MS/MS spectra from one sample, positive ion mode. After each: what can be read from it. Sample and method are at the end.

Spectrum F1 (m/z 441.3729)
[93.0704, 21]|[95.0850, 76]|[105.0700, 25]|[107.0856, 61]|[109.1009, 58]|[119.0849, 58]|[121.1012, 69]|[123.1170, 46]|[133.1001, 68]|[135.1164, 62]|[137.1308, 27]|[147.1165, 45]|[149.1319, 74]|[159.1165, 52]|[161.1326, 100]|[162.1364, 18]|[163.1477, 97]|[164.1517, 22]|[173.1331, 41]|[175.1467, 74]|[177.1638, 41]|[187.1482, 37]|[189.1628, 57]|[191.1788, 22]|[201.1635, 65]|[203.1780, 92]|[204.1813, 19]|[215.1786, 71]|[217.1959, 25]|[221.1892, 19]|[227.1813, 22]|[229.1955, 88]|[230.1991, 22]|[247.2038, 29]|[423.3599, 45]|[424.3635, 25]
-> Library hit: Soyaspongenol C; C30H48O2; [M+H]+; C12(C)C=CC(C)(C)CC1C1=CCC3C4(C)CCC(O)C(C)(CO)C4CCC3(C)C1(C)CC2. Belongs to Lipids and lipid-like molecules / Prenol lipids. Retention 7.3 min.
Peak formulas, by exact mass: 93.0704 C7H9+; 95.0850 C7H11+; 105.0700 C8H9+; 107.0856 C8H11+; 109.1009 C8H13+; 119.0849 C9H11+; 121.1012 C9H13+; 123.1170 C9H15+; 133.1001 C10H13+; 135.1164 C10H15+; 147.1165 C11H15+; 149.1319 C11H17+; 159.1165 C12H15+; 161.1326 C12H17+; 163.1477 C12H19+; 175.1467 C13H19+; 177.1638 C13H21+; 187.1482 C14H19+; 189.1628 C14H21+; 191.1788 C14H23+; 201.1635 C15H21+; 203.1780 C15H23+; 215.1786 C16H23+; 221.1892 C15H25O+; 423.3599 C30H47O+ (loss of H2O)

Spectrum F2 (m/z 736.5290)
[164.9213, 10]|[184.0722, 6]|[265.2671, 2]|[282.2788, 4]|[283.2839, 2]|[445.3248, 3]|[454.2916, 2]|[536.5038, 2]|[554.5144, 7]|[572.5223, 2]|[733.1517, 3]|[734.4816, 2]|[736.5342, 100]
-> Lipid: PC O-34:6 (C42H74NO7P, [M+H]+). Only the total of carbons and double bonds is known. Retention 9.2 min.
Peak formulas, by exact mass: 184.0722 C5H15NO4P+; 282.2788 C18H36NO+; 454.2916 C21H45NO7P+; 536.5038 C34H66NO3+; 554.5144 C34H68NO4+

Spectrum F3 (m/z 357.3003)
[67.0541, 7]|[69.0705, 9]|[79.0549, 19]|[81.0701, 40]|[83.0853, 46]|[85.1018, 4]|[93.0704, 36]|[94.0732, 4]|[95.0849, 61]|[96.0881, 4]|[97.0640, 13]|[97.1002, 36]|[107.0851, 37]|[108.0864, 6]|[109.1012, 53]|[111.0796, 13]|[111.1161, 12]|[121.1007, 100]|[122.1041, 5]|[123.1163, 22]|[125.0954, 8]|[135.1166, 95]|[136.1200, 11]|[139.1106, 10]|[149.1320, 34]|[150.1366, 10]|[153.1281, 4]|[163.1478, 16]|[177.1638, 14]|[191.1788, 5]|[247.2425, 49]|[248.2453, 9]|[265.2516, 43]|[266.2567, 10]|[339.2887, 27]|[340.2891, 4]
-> C21H40O4, seen as [M+H]+: MG 18:1. Class: monoacylglycerol. Retention 7.9 min.
Peak formulas, by exact mass: 81.0701 C6H9+; 83.0853 C6H11+; 85.1018 C6H13+; 93.0704 C7H9+; 95.0849 C7H11+; 97.0640 C6H9O+; 97.1002 C7H13+; 107.0851 C8H11+; 109.1012 C8H13+; 111.0796 C7H11O+; 111.1161 C8H15+; 121.1007 C9H13+; 123.1163 C9H15+; 125.0954 C8H13O+; 135.1166 C10H15+; 139.1106 C9H15O+; 149.1320 C11H17+; 163.1478 C12H19+; 177.1638 C13H21+; 191.1788 C14H23+; 265.2516 C18H33O+ (loss of C3H8O3); 339.2887 C21H39O3+ (loss of H2O)

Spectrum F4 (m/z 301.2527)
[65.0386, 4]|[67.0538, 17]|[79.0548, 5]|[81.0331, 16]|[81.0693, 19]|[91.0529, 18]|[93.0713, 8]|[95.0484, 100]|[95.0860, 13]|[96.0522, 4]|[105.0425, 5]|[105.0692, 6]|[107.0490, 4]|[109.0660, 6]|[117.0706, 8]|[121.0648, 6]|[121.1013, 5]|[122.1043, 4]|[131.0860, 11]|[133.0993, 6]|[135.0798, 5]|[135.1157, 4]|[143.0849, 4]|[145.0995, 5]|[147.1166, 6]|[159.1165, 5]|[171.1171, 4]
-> Composition C21H33O+; not identified further. Retention 7.7 min.
Ranked candidates: 2-[(1E,8Z,11Z)-heptadeca-1,8,11-trienyl]furan, CCCCCC=CCC=CCCCCCC=Cc1ccco1 as [M+H]+: 0.44; 1,4-Epoxy-16-hydroxyheneicos-1,3,12,14-tetraene, CCCCCC(O)C=CC=CCCCCCCCc1ccco1 as [M+H-H2O]+: 0.09; other: 0.47
Peak formulas, by exact mass: 67.0538 C5H7+; 79.0548 C6H7+; 81.0331 C5H5O+; 81.0693 C6H9+; 95.0484 C6H7O+; 95.0860 C7H11+; 105.0692 C8H9+; 107.0490 C7H7O+; 121.0648 C8H9O+; 121.1013 C9H13+; 131.0860 C10H11+; 135.0798 C9H11O+; 135.1157 C10H15+; 147.1166 C11H15+; 159.1165 C12H15+

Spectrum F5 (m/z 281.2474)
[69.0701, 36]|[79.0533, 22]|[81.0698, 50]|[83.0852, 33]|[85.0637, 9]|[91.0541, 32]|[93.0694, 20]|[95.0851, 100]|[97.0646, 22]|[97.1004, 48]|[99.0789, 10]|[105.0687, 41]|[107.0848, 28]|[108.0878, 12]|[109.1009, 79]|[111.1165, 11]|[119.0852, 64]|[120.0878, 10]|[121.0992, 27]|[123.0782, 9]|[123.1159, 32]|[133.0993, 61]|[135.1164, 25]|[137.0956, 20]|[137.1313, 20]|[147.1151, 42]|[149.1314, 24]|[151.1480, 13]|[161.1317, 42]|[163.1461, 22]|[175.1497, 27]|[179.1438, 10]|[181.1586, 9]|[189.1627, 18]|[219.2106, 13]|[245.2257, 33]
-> Composition C18H33O2+; not identified further. Likely class: Fatty Acyls. Retention 7.9 min.
Peak formulas, by exact mass: 69.0701 C5H9+; 79.0533 C6H7+; 81.0698 C6H9+; 83.0852 C6H11+; 85.0637 C5H9O+; 91.0541 C7H7+; 93.0694 C7H9+; 95.0851 C7H11+; 97.0646 C6H9O+; 97.1004 C7H13+; 105.0687 C8H9+; 107.0848 C8H11+; 109.1009 C8H13+; 111.1165 C8H15+; 119.0852 C9H11+; 123.1159 C9H15+; 135.1164 C10H15+; 137.0956 C9H13O+; 137.1313 C10H17+; 149.1314 C11H17+; 151.1480 C11H19+; 181.1586 C12H21O+; 219.2106 C16H27+ (loss of C2H6O2); 245.2257 C18H29+ (loss of 2 H2O)

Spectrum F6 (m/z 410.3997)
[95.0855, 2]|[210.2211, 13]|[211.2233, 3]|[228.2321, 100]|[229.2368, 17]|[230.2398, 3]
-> Composition C26H52NO2+; not identified further. Likely class: Fatty Acyls. Retention 9.5 min.
Peak formulas, by exact mass: 210.2211 C14H28N+; 228.2321 C14H30NO+

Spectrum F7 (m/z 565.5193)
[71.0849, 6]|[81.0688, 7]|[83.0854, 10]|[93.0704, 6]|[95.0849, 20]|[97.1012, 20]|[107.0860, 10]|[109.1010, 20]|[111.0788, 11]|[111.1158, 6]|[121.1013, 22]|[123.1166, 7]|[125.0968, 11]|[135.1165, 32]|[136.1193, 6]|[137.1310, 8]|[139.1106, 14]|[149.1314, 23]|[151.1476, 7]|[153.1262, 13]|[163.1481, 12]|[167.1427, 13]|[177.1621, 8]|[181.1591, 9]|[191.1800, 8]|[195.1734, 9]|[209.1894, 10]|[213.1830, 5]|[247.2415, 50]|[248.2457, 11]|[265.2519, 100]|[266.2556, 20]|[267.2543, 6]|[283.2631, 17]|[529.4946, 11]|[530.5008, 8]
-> Composition C36H69O4+; not identified further. Likely class: Fatty Acyls. Retention 8.4 min.
Peak formulas, by exact mass: 71.0849 C5H11+; 81.0688 C6H9+; 83.0854 C6H11+; 93.0704 C7H9+; 95.0849 C7H11+; 97.1012 C7H13+; 107.0860 C8H11+; 109.1010 C8H13+; 111.1158 C8H15+; 121.1013 C9H13+; 123.1166 C9H15+; 135.1165 C10H15+; 139.1106 C9H15O+; 149.1314 C11H17+; 151.1476 C11H19+; 153.1262 C10H17O+; 163.1481 C12H19+; 167.1427 C11H19O+; 195.1734 C13H23O+; 209.1894 C14H25O+; 247.2415 C18H31+; 265.2519 C18H33O+; 283.2631 C18H35O2+; 529.4946 C36H65O2+ (loss of 2 H2O)

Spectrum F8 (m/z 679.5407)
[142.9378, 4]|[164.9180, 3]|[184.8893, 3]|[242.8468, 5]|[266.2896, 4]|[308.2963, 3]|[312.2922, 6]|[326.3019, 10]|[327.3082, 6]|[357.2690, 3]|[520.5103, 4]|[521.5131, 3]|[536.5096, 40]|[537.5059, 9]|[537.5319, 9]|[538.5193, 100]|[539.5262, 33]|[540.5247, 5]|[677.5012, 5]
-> Lipid PE-Cer 34:0;O3 (C36H75N2O7P, [M+H]+); chains and positions are not fixed. Retention 9.3 min.
Peak formulas, by exact mass: 537.5319 C34H69N2O2+; 538.5193 C34H68NO3+

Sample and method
Organism or sample type: Homo sapiens
MS platform: maXis
Preparation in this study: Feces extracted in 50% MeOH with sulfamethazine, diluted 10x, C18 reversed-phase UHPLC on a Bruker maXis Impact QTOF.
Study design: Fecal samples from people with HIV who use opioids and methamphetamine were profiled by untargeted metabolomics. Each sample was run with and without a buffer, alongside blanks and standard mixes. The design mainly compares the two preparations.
Treatment: with buffer
Clinical group: HIV infection with opioid and methamphetamine addiction
Material: feces
Method: C18 RP-UHPLC, Bruker maXis Impact
Extract: 50% methanol
Dataset: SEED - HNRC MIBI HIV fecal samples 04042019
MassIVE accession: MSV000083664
